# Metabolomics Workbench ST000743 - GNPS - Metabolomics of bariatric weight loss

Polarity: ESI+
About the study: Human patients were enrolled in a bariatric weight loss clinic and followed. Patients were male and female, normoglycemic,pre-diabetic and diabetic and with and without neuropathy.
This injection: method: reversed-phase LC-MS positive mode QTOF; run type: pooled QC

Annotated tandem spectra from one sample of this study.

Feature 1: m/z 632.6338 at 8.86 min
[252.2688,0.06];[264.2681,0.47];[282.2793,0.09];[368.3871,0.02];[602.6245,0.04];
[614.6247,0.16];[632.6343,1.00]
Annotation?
Composition C42H82NO2+; not identified further. Class: Sphingolipids. (p = 1.00).
Peaks:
m/z 632.6343 C42H82NO2+ (precursor)
m/z 614.6247 C42H80NO+ (loss of H2O)
m/z 602.6245 C41H80NO+ (loss of CH2O)
m/z 368.3871 C24H50NO+
m/z 282.2793 C18H36NO+
m/z 264.2681 C18H34N+
m/z 252.2688 C17H34N+

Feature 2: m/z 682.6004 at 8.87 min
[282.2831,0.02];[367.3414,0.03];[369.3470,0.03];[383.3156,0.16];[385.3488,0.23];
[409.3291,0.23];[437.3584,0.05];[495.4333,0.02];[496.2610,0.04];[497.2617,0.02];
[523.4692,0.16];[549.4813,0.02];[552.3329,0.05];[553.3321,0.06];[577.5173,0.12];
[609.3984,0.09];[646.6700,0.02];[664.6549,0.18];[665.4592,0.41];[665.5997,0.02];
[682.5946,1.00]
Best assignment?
triacylglycerol; TG 38:1; C41H76O6; [M+NH4]+.
Peaks:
m/z 682.5946 C41H80NO6+ (precursor)
m/z 577.5173 C37H69O4+
m/z 523.4692 C33H63O4+
m/z 409.3291 C25H45O4+
m/z 383.3156 C23H43O4+

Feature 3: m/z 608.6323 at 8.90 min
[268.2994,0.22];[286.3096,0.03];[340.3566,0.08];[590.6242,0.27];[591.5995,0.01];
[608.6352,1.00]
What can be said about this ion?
Ion C40H82NO2+, likely [M+H]+ of C40H81NO2; structure open. Class: Fatty Acyls. (p = 1.00).
Peaks:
m/z 608.6352 C40H82NO2+ (precursor)
m/z 590.6242 C40H80NO+ (loss of H2O)
m/z 340.3566 C22H46NO+
m/z 286.3096 C18H40NO+
m/z 268.2994 C18H38N+
Chance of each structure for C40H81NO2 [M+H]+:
N-[(2S,3R)-3-hydroxyoctadecan-2-yl]docosanamide, CCCCCCCCCCCCCCCCCCCCCC(=O)NC(C)C(O)CCCCCCCCCCCCCCC, p=0.30
CCCCCCCCCCCCCCCCCCCCCC(=O)NC(CO)CCCCCCCCCCCCCCCC (in silico), p=0.05
not listed, p=0.65

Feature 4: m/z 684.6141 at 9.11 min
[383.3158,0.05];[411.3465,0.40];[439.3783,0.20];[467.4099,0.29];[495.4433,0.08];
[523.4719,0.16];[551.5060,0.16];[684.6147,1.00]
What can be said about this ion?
Composition C41H82NO6+; not identified further. Class: Glycerolipids. (p = 1.00).
Peaks:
m/z 684.6147 C41H82NO6+ (precursor)
m/z 551.5060 C38H65NO+•
m/z 523.4719 C33H63O4+
m/z 467.4099 C29H55O4+
m/z 439.3783 C27H51O4+
m/z 411.3465 C25H47O4+
m/z 383.3158 C23H43O4+

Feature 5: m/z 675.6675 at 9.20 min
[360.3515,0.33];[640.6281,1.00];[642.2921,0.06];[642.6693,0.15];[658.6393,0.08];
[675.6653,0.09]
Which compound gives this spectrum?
No annotation.

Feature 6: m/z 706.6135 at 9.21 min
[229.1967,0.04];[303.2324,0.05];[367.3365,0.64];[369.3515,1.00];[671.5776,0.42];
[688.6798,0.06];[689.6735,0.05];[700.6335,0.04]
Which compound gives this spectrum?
[M+NH4]+ of CE 20:4;O, C47H76O3. (p = 0.95).
Peaks:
m/z 671.5776 C47H75O2+ (loss of H2O + NH3)
m/z 369.3515 C27H45+
m/z 367.3365 C27H43+
m/z 303.2324 C20H31O2+

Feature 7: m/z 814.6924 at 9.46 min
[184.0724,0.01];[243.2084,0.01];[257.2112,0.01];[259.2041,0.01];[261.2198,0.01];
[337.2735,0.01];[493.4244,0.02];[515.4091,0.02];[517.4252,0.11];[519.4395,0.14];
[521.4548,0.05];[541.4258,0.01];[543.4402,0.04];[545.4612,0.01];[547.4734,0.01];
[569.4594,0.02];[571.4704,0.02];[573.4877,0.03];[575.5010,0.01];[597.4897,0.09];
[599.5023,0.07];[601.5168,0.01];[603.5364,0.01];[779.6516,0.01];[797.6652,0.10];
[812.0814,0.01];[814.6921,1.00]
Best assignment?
Lipid: TG 48:5 (C51H88O6, [M+NH4]+).
Peaks:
m/z 814.6921 C51H92NO6+ (precursor)
m/z 797.6652 C51H89O6+ (loss of NH3)
m/z 779.6516 C51H87O5+ (loss of H2O + NH3)
m/z 603.5364 C39H71O4+
m/z 601.5168 C39H69O4+
m/z 599.5023 C39H67O4+
m/z 597.4897 C39H65O4+
m/z 575.5010 C37H67O4+
m/z 573.4877 C37H65O4+
m/z 571.4704 C37H63O4+
m/z 547.4734 C35H63O4+
m/z 543.4402 C35H59O4+
m/z 541.4258 C35H57O4+
m/z 521.4548 C33H61O4+
m/z 519.4395 C33H59O4+
m/z 517.4252 C33H57O4+
m/z 515.4091 C33H55O4+
m/z 493.4244 C31H57O4+
m/z 337.2735 C21H37O3+
m/z 261.2198 C18H29O+
m/z 259.2041 C18H27O+
m/z 257.2112 C15H29O3+

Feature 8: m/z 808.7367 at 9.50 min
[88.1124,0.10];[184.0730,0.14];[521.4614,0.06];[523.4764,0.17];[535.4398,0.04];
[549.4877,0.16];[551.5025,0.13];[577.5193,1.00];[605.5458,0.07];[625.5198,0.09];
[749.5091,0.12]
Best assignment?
Ion C50H98NO6+, likely [M+NH4]+ of C50H94O6; structure open. Class: Glycerolipids. (p = 0.93).
Peaks:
m/z 605.5458 C39H73O4+
m/z 577.5193 C37H69O4+
m/z 551.5025 C35H67O4+
m/z 549.4877 C35H65O4+
m/z 184.0730 C9H12O4+•

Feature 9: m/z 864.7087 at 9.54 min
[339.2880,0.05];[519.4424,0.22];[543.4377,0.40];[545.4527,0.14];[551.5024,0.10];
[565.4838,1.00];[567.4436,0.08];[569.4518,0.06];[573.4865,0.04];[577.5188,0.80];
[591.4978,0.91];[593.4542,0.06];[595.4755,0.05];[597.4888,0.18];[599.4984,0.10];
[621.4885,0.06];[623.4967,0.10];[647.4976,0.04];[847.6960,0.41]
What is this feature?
Composition C55H94NO6+; not identified further. Class: Glycerolipids. (p = 0.99).
Peaks:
m/z 621.4885 C41H65O4+
m/z 597.4888 C39H65O4+
m/z 593.4542 C39H61O4+
m/z 591.4978 C37H67O5+
m/z 577.5188 C37H69O4+
m/z 573.4865 C37H65O4+
m/z 569.4518 C37H61O4+
m/z 551.5024 C35H67O4+
m/z 545.4527 C35H61O4+
m/z 543.4377 C35H59O4+
m/z 339.2880 C21H39O3+

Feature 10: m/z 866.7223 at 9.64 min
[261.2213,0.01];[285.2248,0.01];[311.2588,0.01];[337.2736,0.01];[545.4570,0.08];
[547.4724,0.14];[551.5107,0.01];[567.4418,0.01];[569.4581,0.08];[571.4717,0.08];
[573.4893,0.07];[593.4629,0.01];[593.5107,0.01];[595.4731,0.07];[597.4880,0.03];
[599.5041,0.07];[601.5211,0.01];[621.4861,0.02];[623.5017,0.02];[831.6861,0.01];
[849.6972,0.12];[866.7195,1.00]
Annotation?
Composition C55H96NO6+; not identified further. Class: Glycerolipids. (p = 0.99).
Peaks:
m/z 866.7195 C55H96NO6+ (precursor)
m/z 849.6972 C55H93O6+ (loss of NH3)
m/z 831.6861 C55H91O5+ (loss of H2O + NH3)
m/z 623.5017 C41H67O4+
m/z 621.4861 C41H65O4+
m/z 599.5041 C39H67O4+
m/z 597.4880 C39H65O4+
m/z 595.4731 C39H63O4+
m/z 593.5107 C37H69O5+
m/z 571.4717 C37H63O4+
m/z 569.4581 C37H61O4+
m/z 567.4418 C37H59O4+
m/z 547.4724 C35H63O4+
m/z 545.4570 C35H61O4+
m/z 337.2736 C21H37O3+
m/z 311.2588 C19H35O3+
m/z 261.2213 C18H29O+

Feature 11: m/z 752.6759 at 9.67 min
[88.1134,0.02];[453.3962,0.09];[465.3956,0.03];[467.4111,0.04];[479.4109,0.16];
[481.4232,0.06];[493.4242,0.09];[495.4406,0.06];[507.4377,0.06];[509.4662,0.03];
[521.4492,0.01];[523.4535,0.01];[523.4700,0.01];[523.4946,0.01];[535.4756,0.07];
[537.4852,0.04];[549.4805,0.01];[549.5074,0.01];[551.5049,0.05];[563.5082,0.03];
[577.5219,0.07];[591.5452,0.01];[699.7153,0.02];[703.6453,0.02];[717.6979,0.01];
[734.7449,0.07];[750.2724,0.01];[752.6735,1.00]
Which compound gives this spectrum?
Composition C46H90NO6+; not identified further. Class: Glycerolipids. (p = 1.00).
Peaks:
m/z 752.6735 C46H90NO6+ (precursor)
m/z 703.6453 C45H85NO4+•
m/z 551.5049 C35H67O4+
m/z 537.4852 C34H65O4+
m/z 523.4700 C33H63O4+
m/z 507.4377 C32H59O4+
m/z 495.4406 C31H59O4+
m/z 493.4242 C31H57O4+
m/z 481.4232 C30H57O4+
m/z 479.4109 C30H55O4+
m/z 467.4111 C29H55O4+
m/z 465.3956 C29H53O4+

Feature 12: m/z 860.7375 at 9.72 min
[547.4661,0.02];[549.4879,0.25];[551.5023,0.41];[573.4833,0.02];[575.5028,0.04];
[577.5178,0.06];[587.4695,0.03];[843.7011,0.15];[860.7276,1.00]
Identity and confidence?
Ion C53H98NO7+, likely [M+NH4]+ of C53H94O7; structure open. (p = 0.98).
Peaks:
m/z 860.7276 C53H98NO7+ (precursor)
m/z 843.7011 C53H95O7+ (loss of NH3)
m/z 577.5178 C37H69O4+
m/z 575.5028 C37H67O4+
m/z 573.4833 C37H65O4+
m/z 551.5023 C35H67O4+
m/z 549.4879 C35H65O4+

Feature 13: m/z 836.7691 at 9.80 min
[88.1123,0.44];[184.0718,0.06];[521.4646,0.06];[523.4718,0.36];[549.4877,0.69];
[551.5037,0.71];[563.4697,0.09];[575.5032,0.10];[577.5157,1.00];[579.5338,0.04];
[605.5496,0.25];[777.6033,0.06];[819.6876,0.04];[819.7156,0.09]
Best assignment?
Composition C52H102NO6+; not identified further. Class: Glycerolipids. (p = 0.99).
Peaks:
m/z 605.5496 C39H73O4+
m/z 579.5338 C37H71O4+
m/z 577.5157 C37H69O4+
m/z 551.5037 C35H67O4+
m/z 549.4877 C35H65O4+
m/z 523.4718 C33H63O4+

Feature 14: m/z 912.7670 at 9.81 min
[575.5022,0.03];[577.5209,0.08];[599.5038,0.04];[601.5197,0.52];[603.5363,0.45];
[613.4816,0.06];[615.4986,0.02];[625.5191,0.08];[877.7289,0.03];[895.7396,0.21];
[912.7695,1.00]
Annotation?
Composition C57H102NO7+; not identified further. Class: Glycerolipids. (p = 0.99).
Peaks:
m/z 912.7695 C57H102NO7+ (precursor)
m/z 895.7396 C57H99O7+ (loss of NH3)
m/z 877.7289 C57H97O6+ (loss of H2O + NH3)
m/z 625.5191 C41H69O4+
m/z 615.4986 C39H67O5+
m/z 613.4816 C39H65O5+
m/z 601.5197 C39H69O4+
m/z 599.5038 C39H67O4+
m/z 575.5022 C37H67O4+

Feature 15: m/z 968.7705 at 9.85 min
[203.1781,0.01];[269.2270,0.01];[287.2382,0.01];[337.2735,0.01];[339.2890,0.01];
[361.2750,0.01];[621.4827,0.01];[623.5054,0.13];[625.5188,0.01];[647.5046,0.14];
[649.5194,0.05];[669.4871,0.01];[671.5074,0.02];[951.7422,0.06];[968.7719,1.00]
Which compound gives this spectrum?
Composition C63H102NO6+; not identified further. Class: Glycerolipids. (p = 1.00).
Peaks:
m/z 968.7719 C63H102NO6+ (precursor)
m/z 951.7422 C63H99O6+ (loss of NH3)
m/z 671.5074 C41H69NO6+•
m/z 669.4871 C45H65O4+
m/z 649.5194 C43H69O4+
m/z 625.5188 C41H69O4+
m/z 621.4827 C41H65O4+
m/z 339.2890 C21H39O3+
m/z 337.2735 C21H37O3+
m/z 269.2270 C20H29+
m/z 203.1781 C15H23+

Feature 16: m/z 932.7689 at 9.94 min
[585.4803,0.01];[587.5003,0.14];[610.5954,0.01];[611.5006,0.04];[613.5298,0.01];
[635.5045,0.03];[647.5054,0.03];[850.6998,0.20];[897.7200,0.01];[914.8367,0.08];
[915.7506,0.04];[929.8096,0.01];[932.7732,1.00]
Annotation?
Ion C60H102NO6+, likely [M+NH4]+ of C60H98O6; structure open. Class: Glycerolipids. (p = 0.91).
Peaks:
m/z 932.7732 C60H102NO6+ (precursor)
m/z 850.6998 C55H94O6+•
m/z 647.5054 C43H67O4+
m/z 635.5045 C42H67O4+
m/z 613.5298 C44H69O+
m/z 611.5006 C40H67O4+
m/z 587.5003 C38H67O4+

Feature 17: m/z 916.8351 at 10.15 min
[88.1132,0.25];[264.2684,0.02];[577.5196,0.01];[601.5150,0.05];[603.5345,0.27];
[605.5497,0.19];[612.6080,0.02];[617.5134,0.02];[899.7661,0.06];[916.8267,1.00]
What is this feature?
Ion C58H110NO6+, likely [M+NH4]+ of C58H106O6; structure open. Class: Glycerolipids. (p = 0.94).
Peaks:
m/z 916.8267 C58H110NO6+ (precursor)
m/z 617.5134 C39H69O5+
m/z 612.6080 C42H78NO+
m/z 605.5497 C39H73O4+
m/z 603.5345 C39H71O4+
m/z 601.5150 C39H69O4+
m/z 577.5196 C37H69O4+
m/z 264.2684 C18H34N+

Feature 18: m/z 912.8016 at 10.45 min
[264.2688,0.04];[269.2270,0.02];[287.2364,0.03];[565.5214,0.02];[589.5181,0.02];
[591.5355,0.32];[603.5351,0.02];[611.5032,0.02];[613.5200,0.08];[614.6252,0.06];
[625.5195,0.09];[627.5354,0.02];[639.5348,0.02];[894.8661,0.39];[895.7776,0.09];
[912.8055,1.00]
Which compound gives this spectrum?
Level 3: TG 55:5 | C58H102O6 | [M+NH4]+.
Peaks:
m/z 912.8055 C58H106NO6+ (precursor)
m/z 895.7776 C58H103O6+ (loss of NH3)
m/z 639.5348 C42H71O4+
m/z 627.5354 C41H71O4+
m/z 625.5195 C41H69O4+
m/z 614.6252 C42H80NO+
m/z 613.5200 C40H69O4+
m/z 611.5032 C40H67O4+
m/z 603.5351 C39H71O4+
m/z 591.5355 C38H71O4+
m/z 589.5181 C38H69O4+
m/z 287.2364 C20H31O+
m/z 269.2270 C20H29+
m/z 264.2688 C18H34N+

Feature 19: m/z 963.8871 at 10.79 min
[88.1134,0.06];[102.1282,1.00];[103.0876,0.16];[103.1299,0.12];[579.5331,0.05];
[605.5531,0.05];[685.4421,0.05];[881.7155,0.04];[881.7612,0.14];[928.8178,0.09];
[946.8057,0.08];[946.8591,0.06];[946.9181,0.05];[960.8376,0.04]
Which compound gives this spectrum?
Unassigned.

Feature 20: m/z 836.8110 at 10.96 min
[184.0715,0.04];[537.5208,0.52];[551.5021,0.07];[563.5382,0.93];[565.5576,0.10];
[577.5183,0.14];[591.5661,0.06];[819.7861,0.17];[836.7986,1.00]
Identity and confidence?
Tentative composition C53H106NO5+.
Peaks:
m/z 836.7986 C53H106NO5+ (precursor)
m/z 565.5576 C37H73O3+
m/z 563.5382 C37H71O3+
m/z 551.5021 C35H67O4+
m/z 537.5208 C35H69O3+

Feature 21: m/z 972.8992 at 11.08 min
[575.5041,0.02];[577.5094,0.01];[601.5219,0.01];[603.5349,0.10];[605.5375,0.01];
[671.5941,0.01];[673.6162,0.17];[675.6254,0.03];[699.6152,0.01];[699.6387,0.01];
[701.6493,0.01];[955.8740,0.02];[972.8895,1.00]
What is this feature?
Composition C62H118NO6+; not identified further. Class: Glycerolipids. (p = 0.99).
Peaks:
m/z 972.8895 C62H118NO6+ (precursor)
m/z 675.6254 C44H83O4+
m/z 671.5941 C44H79O4+
m/z 603.5349 C39H71O4+
m/z 575.5041 C37H67O4+

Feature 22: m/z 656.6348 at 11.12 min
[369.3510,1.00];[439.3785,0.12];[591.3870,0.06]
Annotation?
CE 17:0, C44H78O2, [M+NH4]+; cholesteryl ester by its class-specific fragments. Branching and the place of the chain on the backbone are not determined.
Peaks:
m/z 369.3510 C27H45+

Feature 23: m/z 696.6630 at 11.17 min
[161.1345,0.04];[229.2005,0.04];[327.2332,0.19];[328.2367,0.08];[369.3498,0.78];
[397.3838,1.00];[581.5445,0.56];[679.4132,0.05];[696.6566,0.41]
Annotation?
[M+NH4]+ of CE 20:1, C47H82O2 (rule-based lipid annotation).
Peaks:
m/z 696.6566 C47H86NO2+ (precursor)
m/z 397.3838 C29H49+
m/z 369.3498 C27H45+
m/z 327.2332 C22H31O2+

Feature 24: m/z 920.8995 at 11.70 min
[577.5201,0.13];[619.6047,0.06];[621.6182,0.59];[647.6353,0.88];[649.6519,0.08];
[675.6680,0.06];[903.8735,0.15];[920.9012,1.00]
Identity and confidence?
Tentative composition C59H118NO5+.
Peaks:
m/z 920.9012 C59H118NO5+ (precursor)
m/z 903.8735 C59H115O5+ (loss of NH3)
m/z 649.6519 C43H85O3+
m/z 647.6353 C43H83O3+
m/z 621.6182 C41H81O3+
m/z 619.6047 C41H79O3+
